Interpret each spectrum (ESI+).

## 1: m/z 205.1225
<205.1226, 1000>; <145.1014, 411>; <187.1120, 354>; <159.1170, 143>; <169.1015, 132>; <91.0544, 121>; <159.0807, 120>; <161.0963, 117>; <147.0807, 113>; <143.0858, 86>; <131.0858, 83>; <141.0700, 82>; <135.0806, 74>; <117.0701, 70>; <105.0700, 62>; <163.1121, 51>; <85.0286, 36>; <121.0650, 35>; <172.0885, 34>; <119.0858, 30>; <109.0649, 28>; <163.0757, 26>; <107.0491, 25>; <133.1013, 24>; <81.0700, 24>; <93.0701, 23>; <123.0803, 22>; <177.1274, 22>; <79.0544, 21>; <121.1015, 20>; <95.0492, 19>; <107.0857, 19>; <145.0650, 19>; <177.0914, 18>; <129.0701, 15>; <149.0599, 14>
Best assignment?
Ion formula C13H17O2+; adduct and structure open. Confidence 1.00. Elutes at 8.5 min.
Peaks: 205.1226 C13H17O2+ (precursor) | 187.1120 C13H15O+ (H2O lost) | 177.1274 C12H17O+ (CO lost) | 177.0914 C11H13O2+ (C2H4 lost) | 169.1015 C13H13+ (2 H2O lost) | 163.1121 C11H15O+ (C2H2O lost) | 163.0757 C10H11O2+ (C3H6 lost) | 161.0963 C11H13O+ (C2H4O lost) | 159.1170 C12H15+ (CH2O2 lost) | 159.0807 C11H11O+ (C2H6O lost) | 147.0807 C10H11O+ (C3H6O lost) | 145.1014 C11H13+ (C2H4O2 lost) | 145.0650 C10H9O+ (C3H8O lost) | 143.0858 C11H11+ (C2H6O2 lost) | 141.0700 C11H9+ (C2H8O2 lost) | 135.0806 C9H11O+ (C4H6O lost) | 133.1013 C10H13+ (C3H4O2 lost) | 131.0858 C10H11+ (C3H6O2 lost) | 123.0803 C8H11O+ (C5H6O lost) | 121.1015 C9H13+ (C4H4O2 lost) | 121.0650 C8H9O+ (C5H8O lost) | 119.0858 C9H11+ (C4H6O2 lost) | 117.0701 C9H9+ (C4H8O2 lost) | 109.0649 C7H9O+ (C6H8O lost) | 107.0857 C8H11+ (C5H6O2 lost) | 107.0491 C7H7O+ (C6H10O lost) | 105.0700 C8H9+ (C5H8O2 lost) | 95.0492 C6H7O+ (C7H10O lost) | 93.0701 C7H9+ (C6H8O2 lost) | 91.0544 C7H7+ (C6H10O2 lost) | 85.0286 C4H5O2+ (C9H12 lost) | 81.0700 C6H9+ (C7H8O2 lost) | 79.0544 C6H7+ (C7H10O2 lost)

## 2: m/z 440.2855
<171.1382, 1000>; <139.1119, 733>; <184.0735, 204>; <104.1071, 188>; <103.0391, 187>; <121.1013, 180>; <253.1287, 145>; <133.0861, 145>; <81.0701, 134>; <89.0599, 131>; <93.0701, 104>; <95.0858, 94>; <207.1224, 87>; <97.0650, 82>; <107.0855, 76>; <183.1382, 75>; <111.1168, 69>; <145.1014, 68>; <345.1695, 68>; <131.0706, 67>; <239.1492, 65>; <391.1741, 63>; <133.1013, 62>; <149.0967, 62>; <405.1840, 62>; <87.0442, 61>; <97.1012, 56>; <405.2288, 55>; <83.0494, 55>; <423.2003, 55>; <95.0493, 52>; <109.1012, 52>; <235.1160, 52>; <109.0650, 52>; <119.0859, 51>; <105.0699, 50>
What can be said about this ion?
Ion C20H42NO9+, likely [M+NH4]+ of C20H38O9; structure open. Likely class: Carboxylic acids and derivatives. Confidence 0.96. Elutes at 8.4 min.
Peaks: 253.1287 C10H21O7+ (C10H21NO2 lost) | 239.1492 C10H23O6+ | 207.1224 C9H19O5+ | 184.0735 C9H12O4+• | 183.1382 C11H19O2+ | 171.1382 C10H19O2+ | 149.0967 C10H13O+ | 145.1014 C11H13+ | 139.1119 C9H15O+ | 133.1013 C10H13+ | 133.0861 C6H13O3+ | 131.0706 C6H11O3+ | 121.1013 C9H13+ | 119.0859 C9H11+ | 111.1168 C8H15+ | 109.1012 C8H13+ | 109.0650 C7H9O+ | 107.0855 C8H11+ | 105.0699 C8H9+ | 103.0391 C4H7O3+ | 97.1012 C7H13+ | 97.0650 C6H9O+ | 95.0858 C7H11+ | 95.0493 C6H7O+ | 93.0701 C7H9+ | 89.0599 C4H9O2+ | 87.0442 C4H7O2+ | 83.0494 C5H7O+ | 81.0701 C6H9+

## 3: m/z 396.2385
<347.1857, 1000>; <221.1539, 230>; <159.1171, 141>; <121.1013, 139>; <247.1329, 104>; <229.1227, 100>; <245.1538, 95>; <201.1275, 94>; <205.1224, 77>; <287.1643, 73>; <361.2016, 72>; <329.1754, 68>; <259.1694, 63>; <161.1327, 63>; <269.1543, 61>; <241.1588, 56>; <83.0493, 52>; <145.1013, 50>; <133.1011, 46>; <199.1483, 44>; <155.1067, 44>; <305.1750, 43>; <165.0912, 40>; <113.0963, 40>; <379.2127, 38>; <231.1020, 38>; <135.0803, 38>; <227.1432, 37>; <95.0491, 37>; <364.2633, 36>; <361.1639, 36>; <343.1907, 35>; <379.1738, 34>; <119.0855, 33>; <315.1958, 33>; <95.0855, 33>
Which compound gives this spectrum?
Ion C21H34NO6+, likely [M+NH4]+ of C21H30O6; structure open. Confidence 0.99. Elutes at 8.5 min.
Peaks: 361.2016 C21H29O5+ (H2O + NH3 lost) | 347.1857 C20H27O5+ (CH7NO lost) | 329.1754 C20H25O4+ (CH9NO2 lost) | 305.1750 C18H25O4+ (C3H9NO2 lost) | 287.1643 C18H23O3+ (C3H11NO3 lost) | 269.1543 C18H21O2+ (C3H13NO4 lost) | 259.1694 C17H23O2+ (C4H11NO4 lost) | 247.1329 C15H19O3+ (C6H15NO3 lost) | 245.1538 C16H21O2+ (C5H13NO4 lost) | 221.1539 C14H21O2+ (C7H13NO4 lost) | 205.1224 C13H17O2+ (C8H17NO4 lost) | 201.1275 C14H17O+ (C7H17NO5 lost) | 199.1483 C15H19+ (C6H15NO6 lost) | 165.0912 C10H13O2+ | 161.1327 C12H17+ | 159.1171 C12H15+ | 155.1067 C9H15O2+ | 145.1013 C11H13+ | 133.1011 C10H13+ | 121.1013 C9H13+ | 113.0963 C7H13O+ | 83.0493 C5H7O+

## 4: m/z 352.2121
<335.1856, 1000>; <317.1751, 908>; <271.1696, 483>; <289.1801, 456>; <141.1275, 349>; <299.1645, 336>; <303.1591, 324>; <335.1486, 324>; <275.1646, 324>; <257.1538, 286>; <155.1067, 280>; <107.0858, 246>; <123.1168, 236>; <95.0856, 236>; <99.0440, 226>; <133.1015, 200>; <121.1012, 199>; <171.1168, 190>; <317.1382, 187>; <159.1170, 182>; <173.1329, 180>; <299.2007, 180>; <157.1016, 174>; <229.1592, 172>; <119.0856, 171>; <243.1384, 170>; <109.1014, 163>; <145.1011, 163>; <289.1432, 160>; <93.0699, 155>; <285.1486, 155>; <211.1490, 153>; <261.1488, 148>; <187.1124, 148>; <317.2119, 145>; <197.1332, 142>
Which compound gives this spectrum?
Ion C19H30NO5+, likely [M+NH4]+ of C19H26O5; structure open. Confidence 0.96. Elutes at 8.5 min.
Peaks: 335.1856 C19H27O5+ (NH3 lost) | 317.1751 C19H25O4+ (H2O + NH3 lost) | 303.1591 C18H23O4+ (CH7NO lost) | 299.1645 C19H23O3+ (2 H2O + NH3 lost) | 289.1801 C18H25O3+ (CH5NO2 lost) | 289.1432 C17H21O4+ (C2H9NO lost) | 285.1486 C18H21O3+ (CH9NO2 lost) | 275.1646 C17H23O3+ (C2H7NO2 lost) | 271.1696 C18H23O2+ (CH7NO3 lost) | 261.1488 C16H21O3+ (C3H9NO2 lost) | 257.1538 C17H21O2+ (C2H9NO3 lost) | 243.1384 C16H19O2+ (C3H11NO3 lost) | 229.1592 C16H21O+ (C3H9NO4 lost) | 211.1490 C16H19+ (C3H11NO5 lost) | 187.1124 C13H15O+ (C6H15NO4 lost) | 173.1329 C13H17+ (C6H13NO5 lost) | 171.1168 C13H15+ (C6H15NO5 lost) | 159.1170 C12H15+ (C7H15NO5 lost) | 157.1016 C12H13+ (C7H17NO5 lost) | 155.1067 C9H15O2+ (C10H15NO3 lost) | 145.1011 C11H13+ | 141.1275 C9H17O+ | 133.1015 C10H13+ | 123.1168 C9H15+ | 121.1012 C9H13+ | 119.0856 C9H11+ | 109.1014 C8H13+ | 107.0858 C8H11+ | 99.0440 C5H7O2+ | 95.0856 C7H11+ | 93.0699 C7H9+

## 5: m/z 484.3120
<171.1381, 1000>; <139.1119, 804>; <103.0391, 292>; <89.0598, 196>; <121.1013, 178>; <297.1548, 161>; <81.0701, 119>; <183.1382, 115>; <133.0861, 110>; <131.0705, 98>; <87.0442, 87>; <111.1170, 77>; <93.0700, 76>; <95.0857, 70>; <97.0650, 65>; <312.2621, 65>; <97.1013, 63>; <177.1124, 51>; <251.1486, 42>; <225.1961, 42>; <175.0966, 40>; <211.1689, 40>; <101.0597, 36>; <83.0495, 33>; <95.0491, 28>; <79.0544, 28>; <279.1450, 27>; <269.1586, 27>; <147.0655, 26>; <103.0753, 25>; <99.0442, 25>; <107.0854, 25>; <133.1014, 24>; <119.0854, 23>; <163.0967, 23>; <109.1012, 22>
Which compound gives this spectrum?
Ion C22H46NO10+, likely [M+NH4]+ of C22H42O10; structure open. Confidence 0.97. Elutes at 8.4 min.
Peaks: 297.1548 C12H25O8+ (C10H21NO2 lost) | 251.1486 C11H23O6+ | 211.1689 C13H23O2+ | 183.1382 C11H19O2+ | 177.1124 C8H17O4+ | 175.0966 C8H15O4+ | 171.1381 C10H19O2+ | 139.1119 C9H15O+ | 133.0861 C6H13O3+ | 131.0705 C6H11O3+ | 121.1013 C9H13+ | 111.1170 C8H15+ | 103.0391 C4H7O3+ | 97.1013 C7H13+ | 97.0650 C6H9O+ | 95.0857 C7H11+ | 93.0700 C7H9+ | 89.0598 C4H9O2+ | 87.0442 C4H7O2+ | 81.0701 C6H9+

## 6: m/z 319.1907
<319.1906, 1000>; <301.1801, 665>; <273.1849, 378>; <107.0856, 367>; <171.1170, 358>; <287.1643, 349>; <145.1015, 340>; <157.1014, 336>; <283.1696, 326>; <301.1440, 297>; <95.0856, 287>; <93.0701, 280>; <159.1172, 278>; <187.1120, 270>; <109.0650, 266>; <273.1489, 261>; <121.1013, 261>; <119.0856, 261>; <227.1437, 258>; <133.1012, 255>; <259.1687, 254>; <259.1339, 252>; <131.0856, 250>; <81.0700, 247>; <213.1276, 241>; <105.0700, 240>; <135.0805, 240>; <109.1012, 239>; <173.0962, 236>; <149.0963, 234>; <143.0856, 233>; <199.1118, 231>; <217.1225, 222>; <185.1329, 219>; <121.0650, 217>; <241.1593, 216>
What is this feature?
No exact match. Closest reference: parthenolide, C=C1C(=O)OC2C1CCC(C)=CCCC1(C)OC21 ([M+H]+ 249.1485), shifted by +70.0419 (+C4H6O). (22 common, 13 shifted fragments) Formula C19H26O4, [M+H]+. The scaffold is a hypothesis. Elutes at 8.5 min.
Peaks: 319.1906 C19H27O4+ (precursor) | 301.1801 C19H25O3+ (H2O lost) | 283.1696 C19H23O2+ (2 H2O lost) | 273.1849 C18H25O2+ (CH2O2 lost) | 273.1489 C17H21O3+ (C2H6O lost) | 259.1687 C17H23O2+ (C2H4O2 lost) | 259.1339 C16H19O3+ (C3H8O lost) | 241.1593 C17H21O+ (C2H6O3 lost) | 227.1437 C16H19O+ (C3H8O3 lost) | 217.1225 C14H17O2+ (C5H10O2 lost) | 213.1276 C15H17O+ (C4H10O3 lost) | 199.1118 C14H15O+ (C5H12O3 lost) | 187.1120 C13H15O+ (C6H12O3 lost) | 185.1329 C14H17+ (C5H10O4 lost) | 173.0962 C12H13O+ (C7H14O3 lost) | 171.1170 C13H15+ (C6H12O4 lost) | 159.1172 C12H15+ (C7H12O4 lost) | 157.1014 C12H13+ (C7H14O4 lost) | 149.0963 C10H13O+ (C9H14O3 lost) | 145.1015 C11H13+ (C8H14O4 lost) | 143.0856 C11H11+ (C8H16O4 lost) | 133.1012 C10H13+ (C9H14O4 lost) | 131.0856 C10H11+ (C9H16O4 lost) | 121.1013 C9H13+ (C10H14O4 lost) | 121.0650 C8H9O+ (C11H18O3 lost) | 119.0856 C9H11+ | 109.1012 C8H13+ | 109.0650 C7H9O+ | 107.0856 C8H11+ | 105.0700 C8H9+ | 95.0856 C7H11+ | 93.0701 C7H9+ | 81.0700 C6H9+

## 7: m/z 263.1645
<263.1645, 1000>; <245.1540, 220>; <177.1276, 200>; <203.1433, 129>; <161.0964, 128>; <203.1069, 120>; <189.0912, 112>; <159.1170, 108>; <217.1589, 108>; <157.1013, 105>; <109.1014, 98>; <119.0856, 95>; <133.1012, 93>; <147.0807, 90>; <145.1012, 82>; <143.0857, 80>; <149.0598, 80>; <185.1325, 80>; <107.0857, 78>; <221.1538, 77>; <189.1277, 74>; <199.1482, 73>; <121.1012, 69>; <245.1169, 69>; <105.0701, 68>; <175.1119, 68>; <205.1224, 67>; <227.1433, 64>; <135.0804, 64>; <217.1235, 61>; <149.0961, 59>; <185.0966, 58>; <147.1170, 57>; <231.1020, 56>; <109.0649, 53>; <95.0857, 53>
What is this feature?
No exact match. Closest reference: artemisinin, CC1CCC2C(C)C(=O)OC3OC4(C)CCC1C32OO4 ([M+H-H2O]+ 265.1434), shifted by -1.9793 (+CH2 -O). (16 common, 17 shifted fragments) Ion formula C16H23O3+. The scaffold is a hypothesis. Elutes at 8.5 min.
Peaks: 263.1645 C16H23O3+ (precursor) | 245.1540 C16H21O2+ (H2O lost) | 227.1433 C16H19O+ (2 H2O lost) | 217.1589 C15H21O+ (CH2O2 lost) | 205.1224 C13H17O2+ (C3H6O lost) | 203.1433 C14H19O+ (C2H4O2 lost) | 199.1482 C15H19+ (CH2O2 + H2O lost) | 189.1277 C13H17O+ (C3H6O2 lost) | 189.0912 C12H13O2+ (C4H10O lost) | 185.1325 C14H17+ (C2H6O3 lost) | 177.1276 C12H17O+ (C4H6O2 lost) | 175.1119 C12H15O+ (C4H8O2 lost) | 161.0964 C11H13O+ (C5H10O2 lost) | 159.1170 C12H15+ (C4H8O3 lost) | 157.1013 C12H13+ (C4H10O3 lost) | 149.0961 C10H13O+ (C6H10O2 lost) | 147.1170 C11H15+ (C5H8O3 lost) | 147.0807 C10H11O+ (C6H12O2 lost) | 145.1012 C11H13+ (C5H10O3 lost) | 143.0857 C11H11+ (C5H12O3 lost) | 135.0804 C9H11O+ (C7H12O2 lost) | 133.1012 C10H13+ (C6H10O3 lost) | 121.1012 C9H13+ (C7H10O3 lost) | 119.0856 C9H11+ (C7H12O3 lost) | 109.0649 C7H9O+ (C9H14O2 lost) | 107.0857 C8H11+ (C8H12O3 lost) | 105.0701 C8H9+ (C8H14O3 lost) | 95.0857 C7H11+ (C9H12O3 lost)

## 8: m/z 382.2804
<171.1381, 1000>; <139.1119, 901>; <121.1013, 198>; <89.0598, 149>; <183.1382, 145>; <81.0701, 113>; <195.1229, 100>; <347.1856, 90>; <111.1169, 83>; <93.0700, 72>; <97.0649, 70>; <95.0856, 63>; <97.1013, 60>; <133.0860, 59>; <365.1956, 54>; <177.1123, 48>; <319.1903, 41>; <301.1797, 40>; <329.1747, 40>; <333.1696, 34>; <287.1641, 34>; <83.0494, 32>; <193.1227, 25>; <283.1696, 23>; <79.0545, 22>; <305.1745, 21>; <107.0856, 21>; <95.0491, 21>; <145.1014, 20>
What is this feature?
Ion C18H40NO7+, likely [M+NH4]+ of C18H36O7; structure open. Confidence 0.99. Elutes at 8.5 min.
Peaks: 195.1229 C8H19O5+ (C10H21NO2 lost) | 183.1382 C11H19O2+ (C7H21NO5 lost) | 177.1123 C8H17O4+ | 171.1381 C10H19O2+ | 139.1119 C9H15O+ | 133.0860 C6H13O3+ | 121.1013 C9H13+ | 111.1169 C8H15+ | 97.1013 C7H13+ | 97.0649 C6H9O+ | 95.0856 C7H11+ | 93.0700 C7H9+ | 89.0598 C4H9O2+ | 81.0701 C6H9+

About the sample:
Source given for the study: Ocean Environmental Samples
Acquired on: Q Exactive
Sample metadata: method: Q Exactive
Dataset: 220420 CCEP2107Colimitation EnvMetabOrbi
